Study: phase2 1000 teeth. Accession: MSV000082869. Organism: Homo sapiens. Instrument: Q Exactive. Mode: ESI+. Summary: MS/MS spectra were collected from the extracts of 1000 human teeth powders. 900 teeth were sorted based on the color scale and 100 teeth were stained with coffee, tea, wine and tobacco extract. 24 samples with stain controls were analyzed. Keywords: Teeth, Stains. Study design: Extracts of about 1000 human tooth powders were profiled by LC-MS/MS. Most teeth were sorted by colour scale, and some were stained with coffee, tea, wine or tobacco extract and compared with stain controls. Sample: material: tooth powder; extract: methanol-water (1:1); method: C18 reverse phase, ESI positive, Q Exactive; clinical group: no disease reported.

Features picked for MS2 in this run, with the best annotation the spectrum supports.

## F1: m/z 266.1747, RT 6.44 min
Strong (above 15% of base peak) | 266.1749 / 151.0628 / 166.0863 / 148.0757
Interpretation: C15H24NO3+; most likely C15H23NO3 as [M+H]+. No structure assigned. Class: Benzene and substituted derivatives. Estimated probability 1.00.
Chance of each structure for C15H23NO3 [M+H]+: 2-butoxyethyl 4-(dimethylamino)benzoate, CCCCOCCOC(=O)c1ccc(N(C)C)cc1: 0.46; 6-hydroxyhexyl 4-(dimethylamino)benzoate, CN(C)c1ccc(C(=O)OCCCCCCO)cc1: 0.23; not listed: 0.31
Annotated peaks: 148.0757 = C9H10NO+ (C6H14O2 lost); 151.0628 = C8H9NO2+•; 166.0863 = C9H12NO2+ (C6H12O lost); 266.1749 = precursor

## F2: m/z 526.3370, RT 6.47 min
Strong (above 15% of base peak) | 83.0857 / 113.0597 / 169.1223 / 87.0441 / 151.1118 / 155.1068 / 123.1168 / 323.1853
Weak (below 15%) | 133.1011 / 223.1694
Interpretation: Composition C28H48NO8+; not identified further. Estimated probability 0.99.
Annotated peaks: 83.0857 = C6H11+; 87.0441 = C4H7O2+; 113.0597 = C6H9O2+; 123.1168 = C9H15+; 133.1011 = C10H13+; 151.1118 = C10H15O+; 155.1068 = C9H15O2+; 169.1223 = C10H17O2+; 223.1694 = C14H23O2+; 323.1853 = C18H27O5+

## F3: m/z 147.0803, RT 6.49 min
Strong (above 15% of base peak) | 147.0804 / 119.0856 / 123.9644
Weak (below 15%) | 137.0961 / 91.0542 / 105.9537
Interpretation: Composition C10H11O+; not identified further. Class: Benzene and substituted derivatives. Estimated probability 1.00.
Annotated peaks: 91.0542 = C7H7+ (C3H4O lost); 119.0856 = C9H11+ (CO lost); 147.0804 = precursor

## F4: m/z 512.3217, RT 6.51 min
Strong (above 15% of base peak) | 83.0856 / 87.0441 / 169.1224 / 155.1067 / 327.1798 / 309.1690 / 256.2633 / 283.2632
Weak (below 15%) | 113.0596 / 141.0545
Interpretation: Best ion formula, uncertain: C27H46NO8+. Estimated probability 0.51.
Annotated peaks: 83.0856 = C6H11+; 87.0441 = C4H7O2+; 113.0596 = C6H9O2+; 141.0545 = C7H9O3+; 155.1067 = C9H15O2+; 169.1224 = C10H17O2+; 256.2633 = C16H34NO+; 283.2632 = C18H35O2+; 309.1690 = C17H25O5+; 327.1798 = C17H27O6+ (C10H19NO2 lost)

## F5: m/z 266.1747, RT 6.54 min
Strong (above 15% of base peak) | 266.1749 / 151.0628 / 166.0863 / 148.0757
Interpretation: C15H24NO3+; most likely C15H23NO3 as [M+H]+. No structure assigned. Class: Benzene and substituted derivatives. Estimated probability 1.00.
Chance of each structure for C15H23NO3 [M+H]+: 2-butoxyethyl 4-(dimethylamino)benzoate, CCCCOCCOC(=O)c1ccc(N(C)C)cc1: 0.46; 6-hydroxyhexyl 4-(dimethylamino)benzoate, CN(C)c1ccc(C(=O)OCCCCCCO)cc1: 0.23; not listed: 0.31
Annotated peaks: 148.0757 = C9H10NO+ (C6H14O2 lost); 151.0628 = C8H9NO2+•; 166.0863 = C9H12NO2+ (C6H12O lost); 266.1749 = precursor

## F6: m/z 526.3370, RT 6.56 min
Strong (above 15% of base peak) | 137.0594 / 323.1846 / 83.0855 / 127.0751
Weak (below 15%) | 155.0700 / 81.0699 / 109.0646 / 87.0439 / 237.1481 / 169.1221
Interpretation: C28H48NO8+; most likely C28H44O8 as [M+NH4]+. No structure assigned. Estimated probability 0.98.
Annotated peaks: 81.0699 = C6H9+; 83.0855 = C6H11+; 87.0439 = C4H7O2+; 109.0646 = C7H9O+; 127.0751 = C7H11O2+; 137.0594 = C8H9O2+; 155.0700 = C8H11O3+; 169.1221 = C10H17O2+; 237.1481 = C14H21O3+; 323.1846 = C18H27O5+

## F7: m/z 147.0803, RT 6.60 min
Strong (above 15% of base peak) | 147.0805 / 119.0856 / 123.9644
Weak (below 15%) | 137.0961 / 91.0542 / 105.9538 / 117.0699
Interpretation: Composition C10H11O+; not identified further. Estimated probability 1.00.
Annotated peaks: 91.0542 = C7H7+ (C3H4O lost); 117.0699 = C9H9+ (CH2O lost); 119.0856 = C9H11+ (CO lost); 147.0805 = precursor

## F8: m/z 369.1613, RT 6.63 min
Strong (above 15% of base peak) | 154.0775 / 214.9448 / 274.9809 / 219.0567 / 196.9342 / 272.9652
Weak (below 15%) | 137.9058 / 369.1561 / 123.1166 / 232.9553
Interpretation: Unknown.

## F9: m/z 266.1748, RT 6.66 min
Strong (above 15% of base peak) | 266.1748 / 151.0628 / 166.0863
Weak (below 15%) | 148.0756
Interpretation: C15H24NO3+; most likely C15H23NO3 as [M+H]+. No structure assigned. Estimated probability 1.00.
Chance of each structure for C15H23NO3 [M+H]+: 2-butoxyethyl 4-(dimethylamino)benzoate, CCCCOCCOC(=O)c1ccc(N(C)C)cc1: 0.46; 6-hydroxyhexyl 4-(dimethylamino)benzoate, CN(C)c1ccc(C(=O)OCCCCCCO)cc1: 0.23; not listed: 0.31
Annotated peaks: 148.0756 = C9H10NO+ (C6H14O2 lost); 151.0628 = C8H9NO2+•; 166.0863 = C9H12NO2+ (C6H12O lost); 266.1748 = precursor

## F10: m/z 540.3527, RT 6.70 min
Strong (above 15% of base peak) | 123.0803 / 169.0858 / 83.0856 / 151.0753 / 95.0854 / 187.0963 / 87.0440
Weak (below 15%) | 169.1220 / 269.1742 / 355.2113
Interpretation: Composition C29H50NO8+; not identified further. Estimated probability 0.98.
Annotated peaks: 83.0856 = C6H11+; 87.0440 = C4H7O2+; 95.0854 = C7H11+; 123.0803 = C8H11O+; 151.0753 = C9H11O2+; 169.0858 = C9H13O3+; 169.1220 = C10H17O2+; 187.0963 = C9H15O4+; 269.1742 = C15H25O4+; 355.2113 = C19H31O6+ (C10H19NO2 lost)

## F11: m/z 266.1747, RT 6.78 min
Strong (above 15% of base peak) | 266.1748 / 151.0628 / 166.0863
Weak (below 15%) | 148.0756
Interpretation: C15H24NO3+; most likely C15H23NO3 as [M+H]+. No structure assigned. Class: Benzene and substituted derivatives. Estimated probability 1.00.
Chance of each structure for C15H23NO3 [M+H]+: 2-butoxyethyl 4-(dimethylamino)benzoate, CCCCOCCOC(=O)c1ccc(N(C)C)cc1: 0.46; 6-hydroxyhexyl 4-(dimethylamino)benzoate, CN(C)c1ccc(C(=O)OCCCCCCO)cc1: 0.23; not listed: 0.31
Annotated peaks: 148.0756 = C9H10NO+ (C6H14O2 lost); 151.0628 = C8H9NO2+•; 166.0863 = C9H12NO2+ (C6H12O lost); 266.1748 = precursor

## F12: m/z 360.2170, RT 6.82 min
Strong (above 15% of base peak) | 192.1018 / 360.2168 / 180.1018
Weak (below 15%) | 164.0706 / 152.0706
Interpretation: Composition C21H30NO4+; not identified further. Estimated probability 1.00.
Annotated peaks: 152.0706 = C8H10NO2+; 164.0706 = C9H10NO2+ (C12H20O2 lost); 180.1018 = C10H14NO2+ (C11H16O2 lost); 192.1018 = C11H14NO2+ (C10H16O2 lost); 360.2168 = precursor

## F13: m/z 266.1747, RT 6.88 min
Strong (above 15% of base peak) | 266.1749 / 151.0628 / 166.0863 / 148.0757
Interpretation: C15H24NO3+; most likely C15H23NO3 as [M+H]+. No structure assigned. Class: Benzene and substituted derivatives. Estimated probability 1.00.
Chance of each structure for C15H23NO3 [M+H]+: 2-butoxyethyl 4-(dimethylamino)benzoate, CCCCOCCOC(=O)c1ccc(N(C)C)cc1: 0.46; 6-hydroxyhexyl 4-(dimethylamino)benzoate, CN(C)c1ccc(C(=O)OCCCCCCO)cc1: 0.23; not listed: 0.31
Annotated peaks: 148.0757 = C9H10NO+ (C6H14O2 lost); 151.0628 = C8H9NO2+•; 166.0863 = C9H12NO2+ (C6H12O lost); 266.1749 = precursor

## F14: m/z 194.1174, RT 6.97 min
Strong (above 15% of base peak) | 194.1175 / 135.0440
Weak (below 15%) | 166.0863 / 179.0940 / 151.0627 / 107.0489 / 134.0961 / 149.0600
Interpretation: Composition C11H16NO2+; not identified further. Estimated probability 1.00.
Chance of each structure: Ethyl 4-(dimethylamino)benzoate, CCOC(=O)c1ccc(N(C)C)cc1 as [M+H]+: 0.24; 2-ethoxy-4-[1-hydroxy-2-(methylamino)ethyl]phenol, CCOc1cc(C(O)CNC)ccc1O as [M+H-H2O]+: 0.07; not listed: 0.69
Annotated peaks: 107.0489 = C7H7O+ (C4H9NO lost); 134.0961 = C9H12N+ (C2H4O2 lost); 135.0440 = C8H7O2+ (C3H9N lost); 149.0600 = C9H9O2+ (C2H7N lost); 151.0627 = C8H9NO2+•; 166.0863 = C9H12NO2+ (C2H4 lost); 179.0940 = C10H13NO2+•; 194.1175 = precursor

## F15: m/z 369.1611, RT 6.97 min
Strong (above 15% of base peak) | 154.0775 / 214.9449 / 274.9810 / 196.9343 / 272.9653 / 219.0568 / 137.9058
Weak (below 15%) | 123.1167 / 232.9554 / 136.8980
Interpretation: Unassigned.

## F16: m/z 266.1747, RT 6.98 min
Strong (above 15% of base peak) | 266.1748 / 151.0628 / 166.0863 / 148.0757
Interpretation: C15H24NO3+; most likely C15H23NO3 as [M+H]+. No structure assigned. Estimated probability 1.00.
Chance of each structure for C15H23NO3 [M+H]+: 2-butoxyethyl 4-(dimethylamino)benzoate, CCCCOCCOC(=O)c1ccc(N(C)C)cc1: 0.46; 6-hydroxyhexyl 4-(dimethylamino)benzoate, CN(C)c1ccc(C(=O)OCCCCCCO)cc1: 0.23; not listed: 0.31
Annotated peaks: 148.0757 = C9H10NO+ (C6H14O2 lost); 151.0628 = C8H9NO2+•; 166.0863 = C9H12NO2+ (C6H12O lost); 266.1748 = precursor

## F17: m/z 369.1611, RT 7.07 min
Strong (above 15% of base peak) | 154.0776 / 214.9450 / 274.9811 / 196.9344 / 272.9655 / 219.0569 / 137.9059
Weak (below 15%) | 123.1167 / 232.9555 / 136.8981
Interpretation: Unassigned.

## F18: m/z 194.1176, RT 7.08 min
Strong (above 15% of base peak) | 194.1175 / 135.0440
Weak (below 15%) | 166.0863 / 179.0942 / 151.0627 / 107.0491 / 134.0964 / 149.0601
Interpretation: Composition C11H16NO2+; not identified further. Estimated probability 1.00.
Chance of each structure: Ethyl 4-(dimethylamino)benzoate, CCOC(=O)c1ccc(N(C)C)cc1 as [M+H]+: 0.24; 2-ethoxy-4-[1-hydroxy-2-(methylamino)ethyl]phenol, CCOc1cc(C(O)CNC)ccc1O as [M+H-H2O]+: 0.07; not listed: 0.69
Annotated peaks: 107.0491 = C7H7O+ (C4H9NO lost); 134.0964 = C9H12N+ (C2H4O2 lost); 135.0440 = C8H7O2+ (C3H9N lost); 149.0601 = C9H9O2+ (C2H7N lost); 166.0863 = C9H12NO2+ (C2H4 lost); 179.0942 = C10H13NO2+•; 194.1175 = precursor

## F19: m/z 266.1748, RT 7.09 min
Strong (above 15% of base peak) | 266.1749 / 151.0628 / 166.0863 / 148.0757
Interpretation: C15H24NO3+; most likely C15H23NO3 as [M+H]+. No structure assigned. Estimated probability 1.00.
Chance of each structure for C15H23NO3 [M+H]+: 2-butoxyethyl 4-(dimethylamino)benzoate, CCCCOCCOC(=O)c1ccc(N(C)C)cc1: 0.46; 6-hydroxyhexyl 4-(dimethylamino)benzoate, CN(C)c1ccc(C(=O)OCCCCCCO)cc1: 0.23; not listed: 0.31
Annotated peaks: 148.0757 = C9H10NO+ (C6H14O2 lost); 151.0628 = C8H9NO2+•; 166.0863 = C9H12NO2+ (C6H12O lost); 266.1749 = precursor

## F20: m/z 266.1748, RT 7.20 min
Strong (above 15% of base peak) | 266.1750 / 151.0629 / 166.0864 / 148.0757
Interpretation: C15H24NO3+; most likely C15H23NO3 as [M+H]+. No structure assigned. Class: Benzene and substituted derivatives. Estimated probability 1.00.
Chance of each structure for C15H23NO3 [M+H]+: 2-butoxyethyl 4-(dimethylamino)benzoate, CCCCOCCOC(=O)c1ccc(N(C)C)cc1: 0.46; 6-hydroxyhexyl 4-(dimethylamino)benzoate, CN(C)c1ccc(C(=O)OCCCCCCO)cc1: 0.23; not listed: 0.31
Annotated peaks: 148.0757 = C9H10NO+ (C6H14O2 lost); 151.0629 = C8H9NO2+•; 166.0864 = C9H12NO2+ (C6H12O lost); 266.1750 = precursor

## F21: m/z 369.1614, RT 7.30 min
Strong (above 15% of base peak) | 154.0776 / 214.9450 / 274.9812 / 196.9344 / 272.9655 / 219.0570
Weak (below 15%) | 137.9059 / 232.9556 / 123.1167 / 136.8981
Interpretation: Not annotated.

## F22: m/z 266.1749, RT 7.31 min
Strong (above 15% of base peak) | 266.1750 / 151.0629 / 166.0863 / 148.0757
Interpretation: C15H24NO3+; most likely C15H23NO3 as [M+H]+. No structure assigned. Class: Benzene and substituted derivatives. Estimated probability 1.00.
Chance of each structure for C15H23NO3 [M+H]+: 2-butoxyethyl 4-(dimethylamino)benzoate, CCCCOCCOC(=O)c1ccc(N(C)C)cc1: 0.46; 6-hydroxyhexyl 4-(dimethylamino)benzoate, CN(C)c1ccc(C(=O)OCCCCCCO)cc1: 0.23; not listed: 0.31
Annotated peaks: 148.0757 = C9H10NO+ (C6H14O2 lost); 151.0629 = C8H9NO2+•; 166.0863 = C9H12NO2+ (C6H12O lost); 266.1750 = precursor

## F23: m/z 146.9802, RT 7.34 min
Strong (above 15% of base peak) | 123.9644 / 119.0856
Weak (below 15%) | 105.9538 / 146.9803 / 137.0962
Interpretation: Unassigned.

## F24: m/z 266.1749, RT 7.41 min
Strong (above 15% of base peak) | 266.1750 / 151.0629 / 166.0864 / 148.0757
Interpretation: C15H24NO3+; most likely C15H23NO3 as [M+H]+. No structure assigned. Estimated probability 1.00.
Chance of each structure for C15H23NO3 [M+H]+: 2-butoxyethyl 4-(dimethylamino)benzoate, CCCCOCCOC(=O)c1ccc(N(C)C)cc1: 0.46; 6-hydroxyhexyl 4-(dimethylamino)benzoate, CN(C)c1ccc(C(=O)OCCCCCCO)cc1: 0.23; not listed: 0.31
Annotated peaks: 148.0757 = C9H10NO+ (C6H14O2 lost); 151.0629 = C8H9NO2+•; 166.0864 = C9H12NO2+ (C6H12O lost); 266.1750 = precursor

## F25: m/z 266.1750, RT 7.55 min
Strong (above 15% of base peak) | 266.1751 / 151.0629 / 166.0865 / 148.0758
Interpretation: C15H24NO3+; most likely C15H23NO3 as [M+H]+. No structure assigned. Class: Benzene and substituted derivatives. Estimated probability 1.00.
Chance of each structure for C15H23NO3 [M+H]+: 2-butoxyethyl 4-(dimethylamino)benzoate, CCCCOCCOC(=O)c1ccc(N(C)C)cc1: 0.46; 6-hydroxyhexyl 4-(dimethylamino)benzoate, CN(C)c1ccc(C(=O)OCCCCCCO)cc1: 0.23; not listed: 0.31
Annotated peaks: 148.0758 = C9H10NO+ (C6H14O2 lost); 151.0629 = C8H9NO2+•; 166.0865 = C9H12NO2+ (C6H12O lost); 266.1751 = precursor
